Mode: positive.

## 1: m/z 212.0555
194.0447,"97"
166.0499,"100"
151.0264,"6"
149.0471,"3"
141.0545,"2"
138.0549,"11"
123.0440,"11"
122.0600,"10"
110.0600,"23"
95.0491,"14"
The ion is C9H10NO5+. Likely class: Benzoxazines. (p = 1.00). tR 1.8 min.
Peak formulas, by exact mass: 194.0447 = C9H8NO4+ (loss of H2O) | 166.0499 = C8H8NO3+ (loss of CH2O2) | 138.0549 = C7H8NO2+ (loss of C2H2O3) | 123.0440 = C7H7O2+ (loss of C2H3NO3) | 122.0600 = C7H8NO+ (loss of C2H2O4) | 110.0600 = C6H8NO+ | 95.0491 = C6H7O+

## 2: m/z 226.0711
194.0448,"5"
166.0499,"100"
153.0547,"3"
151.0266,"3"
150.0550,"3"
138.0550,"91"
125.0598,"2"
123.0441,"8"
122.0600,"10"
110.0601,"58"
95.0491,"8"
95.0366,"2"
Level 3: C10H11NO5 | [M+H]+ | HDMBOA or isomer | OC1Oc2cc(OC)ccc2N(OC)C1=O. (Benzoxazines). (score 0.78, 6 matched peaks). tR 2.1 min.
Peak formulas, by exact mass: 166.0499 = C8H8NO3+ (loss of C2H4O2) | 150.0550 = C8H8NO2+ (loss of C2H4O3) | 138.0550 = C7H8NO2+ (loss of C3H4O3) | 122.0600 = C7H8NO+ | 110.0601 = C6H8NO+

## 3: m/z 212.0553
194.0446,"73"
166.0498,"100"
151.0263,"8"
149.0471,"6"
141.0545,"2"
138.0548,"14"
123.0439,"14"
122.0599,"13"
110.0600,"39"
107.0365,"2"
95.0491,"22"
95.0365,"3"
The ion is C9H10NO5+. Likely class: Benzoxazines. (p = 1.00). tR 2.0 min.
Peak formulas, by exact mass: 194.0446 = C9H8NO4+ (loss of H2O) | 166.0498 = C8H8NO3+ (loss of CH2O2) | 138.0548 = C7H8NO2+ (loss of C2H2O3) | 123.0439 = C7H7O2+ (loss of C2H3NO3) | 122.0599 = C7H8NO+ (loss of C2H2O4) | 110.0600 = C6H8NO+ | 95.0491 = C6H7O+

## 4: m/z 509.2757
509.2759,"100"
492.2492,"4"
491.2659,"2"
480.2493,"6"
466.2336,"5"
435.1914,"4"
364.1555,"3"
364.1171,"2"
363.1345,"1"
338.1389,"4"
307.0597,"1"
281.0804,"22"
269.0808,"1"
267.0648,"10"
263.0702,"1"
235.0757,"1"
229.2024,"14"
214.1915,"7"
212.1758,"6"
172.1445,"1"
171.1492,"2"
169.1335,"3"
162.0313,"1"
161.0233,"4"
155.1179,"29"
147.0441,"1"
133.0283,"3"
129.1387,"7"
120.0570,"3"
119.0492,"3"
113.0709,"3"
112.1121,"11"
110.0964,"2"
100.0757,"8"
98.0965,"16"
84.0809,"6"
Likely formula C28H36N4O5 ([M+H]+, ion C28H37N4O5+). (p = 0.99). tR 1.9 min.
Peak formulas, by exact mass: 509.2759 = precursor | 492.2492 = C28H34N3O5+ (loss of NH3) | 491.2659 = C28H35N4O4+ (loss of H2O) | 480.2493 = C27H34N3O5+ (loss of CH3N) | 466.2336 = C26H32N3O5+ (loss of C2H5N) | 435.1914 = C25H27N2O5+ (loss of C3H10N2) | 364.1555 = C22H22NO4+ | 364.1171 = C21H18NO5+ | 338.1389 = C20H20NO4+ | 281.0804 = C17H13O4+ | 269.0808 = C16H13O4+ | 267.0648 = C16H11O4+ | 263.0702 = C17H11O3+ | 235.0757 = C16H11O2+ | 229.2024 = C11H25N4O+ | 214.1915 = C11H24N3O+ | 212.1758 = C11H22N3O+ | 172.1445 = C8H18N3O+ | 171.1492 = C9H19N2O+ | 169.1335 = C9H17N2O+ | 161.0233 = C9H5O3+ | 155.1179 = C8H15N2O+ | 147.0441 = C9H7O2+ | 133.0283 = C8H5O2+ | 129.1387 = C7H17N2+ | 120.0570 = C8H8O+• | 119.0492 = C8H7O+ | 113.0709 = C5H9N2O+ | 112.1121 = C7H14N+ | 110.0964 = C7H12N+ | 100.0757 = C5H10NO+ | 98.0965 = C6H12N+ | 84.0809 = C5H10N+

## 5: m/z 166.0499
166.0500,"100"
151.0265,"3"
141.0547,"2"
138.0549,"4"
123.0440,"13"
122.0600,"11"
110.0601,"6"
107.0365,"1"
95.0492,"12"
[M+H]+ of C8H7NO3. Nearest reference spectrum Coixol, c12cc(OC)ccc1[nH]c(=O)o2; the fit is partial, so an isomer is as likely. (Benzoxazoles). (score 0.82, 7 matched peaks) May be an in-source fragment of scan 3. tR 2.0 min.
Peak formulas, by exact mass: 166.0500 = precursor | 151.0265 = C7H5NO3+• | 138.0549 = C7H8NO2+ (loss of CO) | 123.0440 = C7H7O2+ (loss of HNCO) | 122.0600 = C7H8NO+ (loss of CO2) | 110.0601 = C6H8NO+ (loss of C2O2) | 95.0492 = C6H7O+ (loss of C2HNO2)

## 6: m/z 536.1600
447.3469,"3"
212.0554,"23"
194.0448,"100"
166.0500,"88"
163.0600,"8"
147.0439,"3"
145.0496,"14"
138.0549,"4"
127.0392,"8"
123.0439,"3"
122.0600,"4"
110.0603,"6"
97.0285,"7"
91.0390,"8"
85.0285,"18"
Likely formula C21H29NO15 ([M+H]+, ion C21H30NO15+). Likely class: Benzoxazines. (p = 0.99). tR 1.9 min.
Peak formulas, by exact mass: 212.0554 = C9H10NO5+ | 194.0448 = C9H8NO4+ | 166.0500 = C8H8NO3+ | 163.0600 = C6H11O5+ | 145.0496 = C6H9O4+ | 138.0549 = C7H8NO2+ | 127.0392 = C6H7O3+ | 110.0603 = C6H8NO+ | 97.0285 = C5H5O2+ | 91.0390 = C3H7O3+ | 85.0285 = C4H5O2+
Structure candidates for C21H29NO15 [M+H]+, most likely first: DIBOA dihexose, COc1ccc2c(c1)OC(OC1OC(CO)C(O)C(OC3OC(CO)C(O)C(O)C3O)C1O)C(=O)N2O (0.14) | COc1ccc2c(c1)OC(OC1OC(CO)C(OC3OC(CO)C(O)C(O)C3O)C(O)C1O)C(=O)N2O (in silico) (0.04) | something else (0.82)

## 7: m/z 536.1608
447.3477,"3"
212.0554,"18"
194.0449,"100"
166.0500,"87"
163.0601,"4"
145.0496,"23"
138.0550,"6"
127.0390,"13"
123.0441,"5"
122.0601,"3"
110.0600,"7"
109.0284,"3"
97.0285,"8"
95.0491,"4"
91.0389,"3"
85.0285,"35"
The ion is C21H30NO15+. Likely class: Benzoxazines. (p = 1.00). tR 2.1 min.
Peak formulas, by exact mass: 212.0554 = C9H10NO5+ | 194.0449 = C9H8NO4+ | 166.0500 = C8H8NO3+ | 145.0496 = C6H9O4+ | 138.0550 = C7H8NO2+ | 127.0390 = C6H7O3+ | 123.0441 = C7H7O2+ | 110.0600 = C6H8NO+ | 97.0285 = C5H5O2+ | 95.0491 = C6H7O+ | 85.0285 = C4H5O2+

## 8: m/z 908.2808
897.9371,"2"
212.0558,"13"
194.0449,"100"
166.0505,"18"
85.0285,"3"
Unassigned. tR 1.9 min.

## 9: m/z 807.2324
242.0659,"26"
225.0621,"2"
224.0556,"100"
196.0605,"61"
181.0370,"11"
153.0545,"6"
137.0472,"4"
The ion is C32H43N2O22+. Likely class: Organooxygen compounds. (p = 0.93). tR 2.1 min.
Peak formulas, by exact mass: 242.0659 = C10H12NO6+ | 224.0556 = C10H10NO5+ | 196.0605 = C9H10NO4+ | 181.0370 = C8H7NO4+• | 153.0545 = C8H9O3+
Structure candidates for C16H21NO11 [2M+H]+, most likely first: COc1ccc2c(c1OC)OC(OC1OC(CO)C(O)C(O)C1O)C(=O)N2O (0.30) | something else (0.70)

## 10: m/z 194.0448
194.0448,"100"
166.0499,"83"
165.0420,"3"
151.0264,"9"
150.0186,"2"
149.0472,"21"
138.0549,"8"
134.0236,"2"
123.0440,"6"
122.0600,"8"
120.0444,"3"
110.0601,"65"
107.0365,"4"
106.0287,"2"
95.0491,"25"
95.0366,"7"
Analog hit: Coixol | COc1ccc2[nH]c(=O)oc2c1 | [M+H]+ | delta +27.9949 | +CO. Likely C9H7NO4, observed as [M+H]+. Treat the relationship as a lead only. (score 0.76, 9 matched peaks). tR 2.0 min.
Peak formulas, by exact mass: 194.0448 = precursor | 166.0499 = C8H8NO3+ (loss of CO) | 151.0264 = C7H5NO3+• | 138.0549 = C7H8NO2+ (loss of C2O2) | 134.0236 = C7H4NO2+ (loss of C2H4O2) | 123.0440 = C7H7O2+ (loss of C2HNO2) | 122.0600 = C7H8NO+ (loss of C2O3) | 110.0601 = C6H8NO+ (loss of C3O3) | 106.0287 = C6H4NO+ (loss of C3H4O3) | 95.0491 = C6H7O+ (loss of C3HNO3)

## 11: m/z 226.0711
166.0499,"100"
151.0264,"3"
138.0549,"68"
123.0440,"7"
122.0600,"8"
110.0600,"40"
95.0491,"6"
The ion is C10H12NO5+. (p = 1.00). tR 1.9 min.
Peak formulas, by exact mass: 166.0499 = C8H8NO3+ (loss of C2H4O2) | 138.0549 = C7H8NO2+ (loss of C3H4O3) | 123.0440 = C7H7O2+ | 122.0600 = C7H8NO+ | 110.0600 = C6H8NO+ | 95.0491 = C6H7O+

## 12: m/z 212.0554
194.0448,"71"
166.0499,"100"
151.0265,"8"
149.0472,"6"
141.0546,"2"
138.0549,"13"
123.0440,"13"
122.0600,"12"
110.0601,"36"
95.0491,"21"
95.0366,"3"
The ion is C9H10NO5+. Likely class: Benzoxazines. (p = 1.00). tR 2.1 min.
Peak formulas, by exact mass: 194.0448 = C9H8NO4+ (loss of H2O) | 166.0499 = C8H8NO3+ (loss of CH2O2) | 138.0549 = C7H8NO2+ (loss of C2H2O3) | 123.0440 = C7H7O2+ (loss of C2H3NO3) | 122.0600 = C7H8NO+ (loss of C2H2O4) | 110.0601 = C6H8NO+ | 95.0491 = C6H7O+

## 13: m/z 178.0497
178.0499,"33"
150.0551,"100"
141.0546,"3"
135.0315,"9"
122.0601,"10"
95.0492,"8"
The ion is C9H8NO3+. May be an in-source fragment. (p = 1.00). tR 1.8 min.
Peak formulas, by exact mass: 178.0499 = precursor | 150.0551 = C8H8NO2+ (loss of CO) | 122.0601 = C7H8NO+ (loss of C2O2) | 95.0492 = C6H7O+ (loss of C3HNO2)

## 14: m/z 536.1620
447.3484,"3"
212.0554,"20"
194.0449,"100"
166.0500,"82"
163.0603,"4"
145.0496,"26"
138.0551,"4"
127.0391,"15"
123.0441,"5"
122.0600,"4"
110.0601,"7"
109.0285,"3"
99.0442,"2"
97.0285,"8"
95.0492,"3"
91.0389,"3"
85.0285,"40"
The ion is C21H30NO15+. Likely class: Benzoxazines. (p = 1.00). tR 2.0 min.
Peak formulas, by exact mass: 212.0554 = C9H10NO5+ | 194.0449 = C9H8NO4+ | 166.0500 = C8H8NO3+ | 163.0603 = C6H11O5+ | 145.0496 = C6H9O4+ | 127.0391 = C6H7O3+ | 123.0441 = C7H7O2+ | 110.0601 = C6H8NO+ | 97.0285 = C5H5O2+ | 85.0285 = C4H5O2+

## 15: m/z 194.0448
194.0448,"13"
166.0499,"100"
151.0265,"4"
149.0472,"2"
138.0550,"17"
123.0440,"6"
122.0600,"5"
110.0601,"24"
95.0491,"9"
The ion is C9H8NO4+. (p = 1.00). tR 2.1 min.
Peak formulas, by exact mass: 194.0448 = precursor | 166.0499 = C8H8NO3+ (loss of CO) | 138.0550 = C7H8NO2+ (loss of C2O2) | 123.0440 = C7H7O2+ (loss of C2HNO2) | 122.0600 = C7H8NO+ (loss of C2O3) | 110.0601 = C6H8NO+ (loss of C3O3) | 95.0491 = C6H7O+ (loss of C3HNO3)

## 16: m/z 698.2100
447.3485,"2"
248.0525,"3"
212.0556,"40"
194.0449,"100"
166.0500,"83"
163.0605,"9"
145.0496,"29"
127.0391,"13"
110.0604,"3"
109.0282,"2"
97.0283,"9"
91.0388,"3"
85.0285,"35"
The ion is C27H40NO20+. Likely class: Benzoxazines. (p = 1.00). tR 1.9 min.
Peak formulas, by exact mass: 212.0556 = C9H10NO5+ | 194.0449 = C9H8NO4+ | 166.0500 = C8H8NO3+ | 163.0605 = C6H11O5+ | 145.0496 = C6H9O4+ | 127.0391 = C6H7O3+ | 97.0283 = C5H5O2+ | 85.0285 = C4H5O2+

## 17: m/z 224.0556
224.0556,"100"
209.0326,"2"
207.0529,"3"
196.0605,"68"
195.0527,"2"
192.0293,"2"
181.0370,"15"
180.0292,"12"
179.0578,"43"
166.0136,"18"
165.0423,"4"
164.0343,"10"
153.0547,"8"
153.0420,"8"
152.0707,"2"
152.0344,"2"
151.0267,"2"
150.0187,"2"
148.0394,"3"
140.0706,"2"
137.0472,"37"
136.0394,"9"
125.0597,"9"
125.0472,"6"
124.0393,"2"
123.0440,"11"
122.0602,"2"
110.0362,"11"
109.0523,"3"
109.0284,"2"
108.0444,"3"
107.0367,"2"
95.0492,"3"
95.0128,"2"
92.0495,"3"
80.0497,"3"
The ion is C10H10NO5+. (p = 1.00). tR 1.8 min.
Peak formulas, by exact mass: 224.0556 = precursor | 196.0605 = C9H10NO4+ (loss of CO) | 181.0370 = C8H7NO4+• | 180.0292 = C8H6NO4+ (loss of C2H4O) | 179.0578 = C9H9NO3+• | 166.0136 = C7H4NO4+ (loss of C3H6O) | 164.0343 = C8H6NO3+ (loss of C2H4O2) | 153.0547 = C8H9O3+ (loss of C2HNO2) | 153.0420 = C7H7NO3+• | 148.0394 = C8H6NO2+ (loss of C2H4O3) | 137.0472 = C7H7NO2+• | 136.0394 = C7H6NO2+ (loss of C3H4O3) | 125.0597 = C7H9O2+ (loss of C3HNO3) | 123.0440 = C7H7O2+ | 110.0362 = C6H6O2+• | 108.0444 = C6H6NO+ | 92.0495 = C6H6N+ | 80.0497 = C5H6N+

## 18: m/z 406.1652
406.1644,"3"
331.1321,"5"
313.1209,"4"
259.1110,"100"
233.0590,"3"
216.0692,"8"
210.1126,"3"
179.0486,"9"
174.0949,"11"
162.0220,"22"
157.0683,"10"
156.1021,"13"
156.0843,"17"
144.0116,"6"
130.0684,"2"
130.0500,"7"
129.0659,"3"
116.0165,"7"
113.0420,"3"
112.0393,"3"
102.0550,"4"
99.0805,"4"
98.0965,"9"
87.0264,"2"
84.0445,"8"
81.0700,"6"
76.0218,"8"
Likely formula C16H27N3O7S ([M+H]+, ion C16H28N3O7S+). Likely class: Carboxylic acids and derivatives. (p = 0.93). tR 1.9 min.
Peak formulas, by exact mass: 406.1644 = precursor | 331.1321 = C14H23N2O5S+ (loss of C2H5NO2) | 259.1110 = C11H19N2O3S+ | 216.0692 = C9H14NO3S+ | 174.0949 = C8H16NOS+ | 162.0220 = C5H8NO3S+ | 157.0683 = C8H13OS+ | 156.1021 = C8H14NO2+ | 156.0843 = C8H14NS+ | 144.0116 = C5H6NO2S+ | 130.0500 = C5H8NO3+ | 116.0165 = C4H6NOS+ | 98.0965 = C6H12N+ | 84.0445 = C4H6NO+ | 81.0700 = C6H9+ | 76.0218 = C2H6NS+
Structure candidates for C16H27N3O7S [M+H]+, most likely first: CCCC(CC=O)SCC(NC(=O)CCC(N)C(=O)O)C(=O)NCC(=O)O (0.37) | something else (0.63)

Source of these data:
Organism: Zea mays
Mass spectrometer: Q-Exactive
Study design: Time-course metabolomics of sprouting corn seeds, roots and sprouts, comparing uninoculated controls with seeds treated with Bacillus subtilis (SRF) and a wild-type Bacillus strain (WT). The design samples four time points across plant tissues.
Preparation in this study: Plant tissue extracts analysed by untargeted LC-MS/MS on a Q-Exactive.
Treatment: uninoculated control
Time: time point T4
Material: sprout
Dataset: Corn Time Laps II
